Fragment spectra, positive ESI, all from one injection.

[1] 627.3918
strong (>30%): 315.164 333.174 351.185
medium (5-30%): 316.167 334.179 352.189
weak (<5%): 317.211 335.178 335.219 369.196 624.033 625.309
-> Unassigned. Elutes at 369 s.

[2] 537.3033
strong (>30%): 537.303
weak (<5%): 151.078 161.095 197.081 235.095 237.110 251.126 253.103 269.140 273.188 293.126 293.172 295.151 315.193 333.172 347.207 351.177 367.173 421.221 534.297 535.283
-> No annotation. Elutes at 379 s.

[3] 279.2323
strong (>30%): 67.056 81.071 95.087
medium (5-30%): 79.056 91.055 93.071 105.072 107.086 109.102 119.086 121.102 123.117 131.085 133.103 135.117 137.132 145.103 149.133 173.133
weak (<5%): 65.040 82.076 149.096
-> Ion formula C18H31O2+; adduct and structure open. Confidence 1.00. Elutes at 390 s.
Assigned peaks: 149.133 C11H17+; 149.096 C10H13O+; 145.103 C11H13+; 137.132 C10H17+; 135.117 C10H15+; 133.103 C10H13+; 131.085 C10H11+; 123.117 C9H15+; 121.102 C9H13+; 119.086 C9H11+; 109.102 C8H13+; 107.086 C8H11+; 95.087 C7H11+; 93.071 C7H9+; 91.055 C7H7+; 79.056 C6H7+

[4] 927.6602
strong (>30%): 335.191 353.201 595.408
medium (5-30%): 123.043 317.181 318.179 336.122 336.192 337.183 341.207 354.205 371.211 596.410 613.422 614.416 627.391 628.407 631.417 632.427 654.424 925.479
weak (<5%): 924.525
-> Unassigned. Elutes at 392 s.

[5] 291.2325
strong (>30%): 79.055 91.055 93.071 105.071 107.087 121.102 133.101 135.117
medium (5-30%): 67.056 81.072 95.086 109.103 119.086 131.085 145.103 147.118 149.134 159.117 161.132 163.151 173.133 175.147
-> Ion formula C19H31O2+; adduct and structure open. Confidence 1.00. Elutes at 422 s.
Assigned peaks: 173.133 C13H17+; 159.117 C12H15+; 149.134 C11H17+; 147.118 C11H15+; 145.103 C11H13+; 135.117 C10H15+; 131.085 C10H11+; 121.102 C9H13+; 119.086 C9H11+; 109.103 C8H13+; 107.087 C8H11+; 105.071 C8H9+; 95.086 C7H11+; 93.071 C7H9+; 91.055 C7H7+; 79.055 C6H7+

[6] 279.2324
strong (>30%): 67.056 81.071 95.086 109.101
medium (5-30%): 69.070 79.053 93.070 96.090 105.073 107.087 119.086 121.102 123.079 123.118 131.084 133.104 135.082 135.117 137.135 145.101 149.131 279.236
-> Ion formula C18H31O2+; adduct and structure open. Confidence 1.00. Elutes at 454 s.
Assigned peaks: 279.236 precursor; 135.117 C10H15+; 135.082 C9H11O+; 123.118 C9H15+; 121.102 C9H13+; 119.086 C9H11+; 109.101 C8H13+; 107.087 C8H11+; 95.086 C7H11+; 93.070 C7H9+; 81.071 C6H9+; 69.070 C5H9+

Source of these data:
Sample origin: Ceratotherium simum simum
Acquired on: maXis
Study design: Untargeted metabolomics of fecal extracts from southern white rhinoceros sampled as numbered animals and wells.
Sample metadata: material: feces; extract: methanol; method: C18 RP-UHPLC, positive mode, Bruker maXis Impact
Data set: SD Zoo - TheWilds - Maxis
